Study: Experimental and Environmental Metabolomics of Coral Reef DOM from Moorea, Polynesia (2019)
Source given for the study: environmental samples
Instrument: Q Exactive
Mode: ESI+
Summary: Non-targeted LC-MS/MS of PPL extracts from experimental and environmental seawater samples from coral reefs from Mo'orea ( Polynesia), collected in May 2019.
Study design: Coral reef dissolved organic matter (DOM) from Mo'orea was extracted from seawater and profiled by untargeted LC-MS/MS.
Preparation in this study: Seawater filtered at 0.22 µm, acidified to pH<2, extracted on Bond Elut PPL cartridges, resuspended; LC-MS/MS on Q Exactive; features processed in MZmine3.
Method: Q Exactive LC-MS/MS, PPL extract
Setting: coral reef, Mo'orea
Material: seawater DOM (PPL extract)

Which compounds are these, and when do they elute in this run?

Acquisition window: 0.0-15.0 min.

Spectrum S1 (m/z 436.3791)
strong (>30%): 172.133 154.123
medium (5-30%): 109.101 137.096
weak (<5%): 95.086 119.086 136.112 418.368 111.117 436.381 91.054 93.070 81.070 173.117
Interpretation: Level 3: related to FA 18:1 amide of gamma-aminobutyric acid, with +C5H8 (+68.0626 Da). Ion C27H50NO3+, neutral C27H49NO3. Treat the relationship as a lead only. Retention 690 s.
Peak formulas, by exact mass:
- 81.070: C6H9+
- 93.070: C7H9+
- 95.086: C7H11+
- 109.101: C8H13+
- 137.096: C9H13O+
- 154.123: C9H16NO+
- 172.133: C9H18NO2+
- 436.381: C27H50NO3+ precursor

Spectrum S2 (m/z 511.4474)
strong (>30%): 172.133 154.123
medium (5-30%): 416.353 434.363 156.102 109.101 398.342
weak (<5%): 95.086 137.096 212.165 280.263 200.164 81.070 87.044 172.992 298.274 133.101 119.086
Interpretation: Ion formula C30H59N2O4+; adduct and structure open. (p = 0.91). Retention 673 s.
Peak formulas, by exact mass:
- 95.086: C7H11+
- 109.101: C8H13+
- 154.123: C9H16NO+
- 156.102: C8H14NO2+
- 172.133: C9H18NO2+
- 398.342: C27H44NO+
- 416.353: C27H46NO2+
- 434.363: C27H48NO3+

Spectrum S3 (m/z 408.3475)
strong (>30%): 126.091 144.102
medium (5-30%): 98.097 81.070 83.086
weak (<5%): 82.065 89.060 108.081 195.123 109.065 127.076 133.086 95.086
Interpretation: Ion C25H46NO3+, likely [M+H]+ of C25H45NO3; structure open. (p = 0.80). Retention 679 s.
Peak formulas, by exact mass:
- 81.070: C6H9+
- 82.065: C5H8N+
- 83.086: C6H11+
- 98.097: C6H12N+
- 126.091: C7H12NO+
- 144.102: C7H14NO2+

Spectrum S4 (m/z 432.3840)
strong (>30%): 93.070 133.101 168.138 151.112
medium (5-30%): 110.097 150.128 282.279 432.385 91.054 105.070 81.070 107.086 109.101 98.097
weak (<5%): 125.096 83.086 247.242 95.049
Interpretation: Ion C28H50NO2+, likely [M+H]+ of C28H49NO2; structure open. (p = 0.77). Retention 713 s.
Peak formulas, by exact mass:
- 81.070: C6H9+
- 83.086: C6H11+
- 91.054: C7H7+
- 93.070: C7H9+
- 98.097: C6H12N+
- 105.070: C8H9+
- 107.086: C8H11+
- 109.101: C8H13+
- 110.097: C7H12N+
- 125.096: C8H13O+
- 133.101: C10H13+
- 150.128: C10H16N+
- 151.112: C10H15O+
- 168.138: C10H18NO+
- 282.279: C18H36NO+
- 432.385: C28H50NO2+ precursor

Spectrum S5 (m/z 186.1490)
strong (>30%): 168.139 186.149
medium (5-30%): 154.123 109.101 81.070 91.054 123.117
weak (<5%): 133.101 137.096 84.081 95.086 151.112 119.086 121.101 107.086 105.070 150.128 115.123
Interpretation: Ion formula C10H20NO2+; adduct and structure open. (p = 1.00). Retention 701 s.
Peak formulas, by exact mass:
- 81.070: C6H9+
- 91.054: C7H7+
- 109.101: C8H13+
- 123.117: C9H15+
- 133.101: C10H13+
- 154.123: C9H16NO+
- 168.139: C10H18NO+
- 186.149: C10H20NO2+ precursor

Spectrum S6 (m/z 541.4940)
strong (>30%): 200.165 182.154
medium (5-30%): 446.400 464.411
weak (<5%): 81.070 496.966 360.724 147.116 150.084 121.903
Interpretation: Best ion formula, uncertain: C32H65N2O4+. Likely class: Fatty Acyls. (p = 0.88). Retention 712 s.
Peak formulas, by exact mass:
- 182.154: C11H20NO+
- 200.165: C11H22NO2+
- 446.400: C29H52NO2+
- 464.411: C29H54NO3+

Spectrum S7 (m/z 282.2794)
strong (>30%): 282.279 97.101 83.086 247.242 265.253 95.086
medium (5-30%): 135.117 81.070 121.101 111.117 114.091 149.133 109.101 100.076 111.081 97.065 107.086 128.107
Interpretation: Ion formula C18H36NO+; adduct and structure open. (p = 1.00). Retention 677 s.
Peak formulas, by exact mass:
- 81.070: C6H9+
- 83.086: C6H11+
- 95.086: C7H11+
- 97.065: C6H9O+
- 97.101: C7H13+
- 100.076: C5H10NO+
- 107.086: C8H11+
- 109.101: C8H13+
- 111.081: C7H11O+
- 111.117: C8H15+
- 114.091: C6H12NO+
- 121.101: C9H13+
- 128.107: C7H14NO+
- 135.117: C10H15+
- 149.133: C11H17+
- 247.242: C18H31+
- 265.253: C18H33O+
- 282.279: C18H36NO+ precursor

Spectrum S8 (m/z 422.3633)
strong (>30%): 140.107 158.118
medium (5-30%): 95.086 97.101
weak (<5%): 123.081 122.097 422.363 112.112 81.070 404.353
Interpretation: Ion C26H48NO3+, likely [M+H]+ of C26H47NO3; structure open. (p = 0.81). Retention 684 s.
Peak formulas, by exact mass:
- 95.086: C7H11+
- 97.101: C7H13+
- 123.081: C8H11O+
- 140.107: C8H14NO+
- 158.118: C8H16NO2+
- 422.363: C26H48NO3+ precursor

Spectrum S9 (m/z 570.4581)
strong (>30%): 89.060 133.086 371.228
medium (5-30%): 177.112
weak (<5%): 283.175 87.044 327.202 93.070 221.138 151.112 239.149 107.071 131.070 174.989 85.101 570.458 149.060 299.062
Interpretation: Ion C29H64NO9+, likely [M+NH4]+ of C29H60O9; structure open. (p = 0.96). Retention 667 s.
Peak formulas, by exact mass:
- 87.044: C4H7O2+
- 89.060: C4H9O2+
- 133.086: C6H13O3+
- 177.112: C8H17O4+
- 283.175: C12H27O7+
- 371.228: C16H35O9+
- 570.458: C29H64NO9+ precursor
Ranked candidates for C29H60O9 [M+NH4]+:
- CCCCCCCCCCCC(C)OCCOCCOCCOCCOCCOCCOCCOCCO (0.26)
- CCCCCCCCCCCCCOCCOCCOCCOCCOCCOCCOCCOCCO (0.14)
- CCCCCCCCCCC(CC)OCCOCCOCCOCCOCCOCCOCCOCCO (in silico) (0.04)
- CCCCCCC(CCCCCC)OCCOCCOCCOCCOCCOCCOCCOCCO (in silico) (0.03)
- something else (0.53)

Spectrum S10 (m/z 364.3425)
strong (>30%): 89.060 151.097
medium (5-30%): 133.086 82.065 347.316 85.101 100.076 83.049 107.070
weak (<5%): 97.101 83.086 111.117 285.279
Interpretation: Ion formula C20H46NO4+; adduct and structure open. Likely class: Organooxygen compounds. (p = 1.00). Retention 688 s.
Peak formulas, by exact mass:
- 83.049: C5H7O+
- 85.101: C6H13+
- 107.070: C4H11O3+
- 151.097: C6H15O4+
- 347.316: C20H43O4+

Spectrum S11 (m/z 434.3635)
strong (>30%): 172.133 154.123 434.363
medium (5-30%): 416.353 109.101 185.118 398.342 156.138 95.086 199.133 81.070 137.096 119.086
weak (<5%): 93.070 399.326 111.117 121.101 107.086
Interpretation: Ion formula C27H48NO3+; adduct and structure open. (p = 0.99). Retention 672 s.
Peak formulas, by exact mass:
- 81.070: C6H9+
- 93.070: C7H9+
- 95.086: C7H11+
- 109.101: C8H13+
- 119.086: C9H11+
- 137.096: C9H13O+
- 154.123: C9H16NO+
- 156.138: C9H18NO+
- 172.133: C9H18NO2+
- 185.118: C10H17O3+
- 199.133: C11H19O3+
- 398.342: C27H44NO+
- 416.353: C27H46NO2+
- 434.363: C27H48NO3+ precursor

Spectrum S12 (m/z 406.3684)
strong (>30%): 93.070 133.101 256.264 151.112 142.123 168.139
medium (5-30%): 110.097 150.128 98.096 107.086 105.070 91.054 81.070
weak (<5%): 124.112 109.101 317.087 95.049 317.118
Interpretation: Ion formula C26H48NO2+; adduct and structure open. (p = 0.96). Retention 708 s.
Peak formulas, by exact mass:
- 81.070: C6H9+
- 91.054: C7H7+
- 93.070: C7H9+
- 98.096: C6H12N+
- 105.070: C8H9+
- 107.086: C8H11+
- 109.101: C8H13+
- 110.097: C7H12N+
- 124.112: C8H14N+
- 133.101: C10H13+
- 142.123: C8H16NO+
- 150.128: C10H16N+
- 151.112: C10H15O+
- 168.139: C10H18NO+
- 256.264: C16H34NO+

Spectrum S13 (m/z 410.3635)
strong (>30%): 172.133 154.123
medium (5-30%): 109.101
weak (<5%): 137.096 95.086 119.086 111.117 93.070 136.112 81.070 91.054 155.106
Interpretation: Ion C25H48NO3+, likely [M+H]+ of C25H47NO3; structure open. (p = 0.95). Retention 689 s.
Peak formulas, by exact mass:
- 109.101: C8H13+
- 137.096: C9H13O+
- 154.123: C9H16NO+
- 172.133: C9H18NO2+
Ranked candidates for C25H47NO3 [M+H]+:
- CCCCCCCCCCCCCCCC(=O)NCC1(CC(=O)O)CCCCC1 (in silico) (0.15)
- 2-(hexadecanoylamino)-6-methyl-5-methylideneheptanoic acid, C=C(CCC(NC(=O)CCCCCCCCCCCCCCC)C(=O)O)C(C)C (0.05)
- something else (0.80)

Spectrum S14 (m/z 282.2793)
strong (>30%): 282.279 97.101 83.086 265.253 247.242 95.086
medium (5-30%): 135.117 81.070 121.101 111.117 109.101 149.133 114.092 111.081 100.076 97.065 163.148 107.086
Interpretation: Lipid FA 18:1 amide (C18H35NO, [M+H]+), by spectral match. Retention 711 s.
Peak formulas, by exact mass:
- 81.070: C6H9+
- 83.086: C6H11+
- 95.086: C7H11+
- 97.065: C6H9O+
- 97.101: C7H13+
- 100.076: C5H10NO+
- 107.086: C8H11+
- 109.101: C8H13+
- 111.081: C7H11O+
- 111.117: C8H15+
- 114.092: C6H12NO+
- 121.101: C9H13+
- 135.117: C10H15+
- 149.133: C11H17+
- 247.242: C18H31+
- 265.253: C18H33O+
- 282.279: C18H36NO+ precursor

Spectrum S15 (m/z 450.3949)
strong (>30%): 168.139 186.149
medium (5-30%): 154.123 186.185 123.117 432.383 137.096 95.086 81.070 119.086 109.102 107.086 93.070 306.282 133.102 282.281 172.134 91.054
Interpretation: Ion C28H52NO3+, likely [M+H]+ of C28H51NO3; structure open. (p = 0.71). Retention 706 s.
Peak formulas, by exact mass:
- 81.070: C6H9+
- 91.054: C7H7+
- 93.070: C7H9+
- 95.086: C7H11+
- 107.086: C8H11+
- 109.102: C8H13+
- 119.086: C9H11+
- 123.117: C9H15+
- 133.102: C10H13+
- 137.096: C9H13O+
- 154.123: C9H16NO+
- 168.139: C10H18NO+
- 172.134: C9H18NO2+
- 186.149: C10H20NO2+
- 186.185: C11H24NO+

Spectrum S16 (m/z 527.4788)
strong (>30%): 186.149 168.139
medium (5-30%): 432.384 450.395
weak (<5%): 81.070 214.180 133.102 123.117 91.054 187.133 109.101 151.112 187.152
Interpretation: Ion formula C31H63N2O4+; adduct and structure open. (p = 0.99). Retention 700 s.
Peak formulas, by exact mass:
- 168.139: C10H18NO+
- 186.149: C10H20NO2+
- 432.384: C28H50NO2+
- 450.395: C28H52NO3+

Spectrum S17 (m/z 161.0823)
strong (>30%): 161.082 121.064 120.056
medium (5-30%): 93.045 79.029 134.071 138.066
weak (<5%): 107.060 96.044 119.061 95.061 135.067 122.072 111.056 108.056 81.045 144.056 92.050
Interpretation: Ion formula C8H9N4+; adduct and structure open. (p = 1.00). Retention 714 s.
Peak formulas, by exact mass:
- 79.029: C4H3N2+
- 93.045: C5H5N2+
- 120.056: C6H6N3+
- 121.064: C6H7N3+•
- 134.071: C7H8N3+
- 161.082: C8H9N4+ precursor

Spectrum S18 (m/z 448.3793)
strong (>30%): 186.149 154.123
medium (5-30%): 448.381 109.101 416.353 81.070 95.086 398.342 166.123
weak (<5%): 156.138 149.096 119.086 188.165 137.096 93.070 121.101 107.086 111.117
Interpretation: Best ion formula, uncertain: C28H50NO3+. (p = 0.87). Retention 700 s.
Peak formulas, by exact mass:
- 81.070: C6H9+
- 95.086: C7H11+
- 109.101: C8H13+
- 154.123: C9H16NO+
- 156.138: C9H18NO+
- 166.123: C10H16NO+
- 186.149: C10H20NO2+
- 398.342: C27H44NO+
- 416.353: C27H46NO2+
- 448.381: C28H50NO3+ precursor

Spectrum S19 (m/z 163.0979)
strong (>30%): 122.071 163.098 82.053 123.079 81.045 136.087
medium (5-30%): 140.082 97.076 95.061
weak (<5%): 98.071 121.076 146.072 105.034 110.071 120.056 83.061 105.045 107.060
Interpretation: Ion formula C8H11N4+; adduct and structure open. (p = 1.00). Retention 692 s.
Peak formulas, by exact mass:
- 81.045: C4H5N2+
- 95.061: C5H7N2+
- 97.076: C5H9N2+
- 122.071: C6H8N3+
- 123.079: C6H9N3+•
- 136.087: C7H10N3+
- 163.098: C8H11N4+ precursor

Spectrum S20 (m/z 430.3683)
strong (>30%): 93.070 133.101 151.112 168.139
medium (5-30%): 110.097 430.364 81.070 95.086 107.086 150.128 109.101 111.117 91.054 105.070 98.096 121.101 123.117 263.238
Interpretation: Ion formula C28H48NO2+; adduct and structure open. (p = 1.00). Retention 688 s.
Peak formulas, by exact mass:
- 81.070: C6H9+
- 91.054: C7H7+
- 93.070: C7H9+
- 95.086: C7H11+
- 98.096: C6H12N+
- 105.070: C8H9+
- 107.086: C8H11+
- 109.101: C8H13+
- 110.097: C7H12N+
- 111.117: C8H15+
- 121.101: C9H13+
- 123.117: C9H15+
- 133.101: C10H13+
- 150.128: C10H16N+
- 151.112: C10H15O+
- 168.139: C10H18NO+
- 263.238: C18H31O+
- 430.364: C28H48NO2+ precursor

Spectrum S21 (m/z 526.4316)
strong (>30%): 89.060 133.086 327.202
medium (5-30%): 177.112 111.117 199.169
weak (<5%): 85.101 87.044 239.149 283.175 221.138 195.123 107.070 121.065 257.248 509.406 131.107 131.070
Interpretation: Ion C27H60NO8+, likely [M+NH4]+ of C27H56O8; structure open. Likely class: Organooxygen compounds. (p = 0.98). Retention 667 s.
Peak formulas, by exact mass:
- 85.101: C6H13+
- 87.044: C4H7O2+
- 111.117: C8H15+
- 199.169: C12H23O2+
- 327.202: C14H31O8+
Ranked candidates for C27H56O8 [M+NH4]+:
- CCCCCCCCCCCCCOCCOCCOCCOCCOCCOCCOCCO (0.19)
- CCCCCCCCCCCC(C)OCCOCCOCCOCCOCCOCCOCCO (in silico) (0.10)
- something else (0.71)

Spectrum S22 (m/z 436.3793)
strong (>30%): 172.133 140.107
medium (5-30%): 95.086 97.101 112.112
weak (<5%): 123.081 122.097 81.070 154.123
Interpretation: Ion formula C27H50NO3+; adduct and structure open. (p = 1.00). Retention 715 s.
Peak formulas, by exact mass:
- 95.086: C7H11+
- 97.101: C7H13+
- 112.112: C7H14N+
- 140.107: C8H14NO+
- 172.133: C9H18NO2+

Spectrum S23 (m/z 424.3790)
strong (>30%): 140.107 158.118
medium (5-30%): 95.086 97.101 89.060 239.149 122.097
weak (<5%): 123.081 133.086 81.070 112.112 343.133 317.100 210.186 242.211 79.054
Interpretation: Ion C26H50NO3+, likely [M+H]+ of C26H49NO3; structure open. (p = 0.75). Retention 710 s.
Peak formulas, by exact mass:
- 95.086: C7H11+
- 97.101: C7H13+
- 122.097: C8H12N+
- 123.081: C8H11O+
- 140.107: C8H14NO+
- 158.118: C8H16NO2+
Ranked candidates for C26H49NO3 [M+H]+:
- 4-[(octadecanoylamino)methyl]cyclohexane-1-carboxylic acid, CCCCCCCCCCCCCCCCCC(=O)NCC1CCC(C(=O)O)CC1 (0.39)
- something else (0.61)

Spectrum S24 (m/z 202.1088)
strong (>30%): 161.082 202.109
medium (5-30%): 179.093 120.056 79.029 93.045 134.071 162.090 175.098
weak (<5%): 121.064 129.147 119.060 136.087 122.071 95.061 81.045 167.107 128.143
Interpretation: Ion formula C10H12N5+; adduct and structure open. (p = 0.99). Retention 693 s.
Peak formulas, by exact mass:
- 79.029: C4H3N2+
- 93.045: C5H5N2+
- 120.056: C6H6N3+
- 134.071: C7H8N3+
- 161.082: C8H9N4+
- 175.098: C9H11N4+
- 202.109: C10H12N5+ precursor
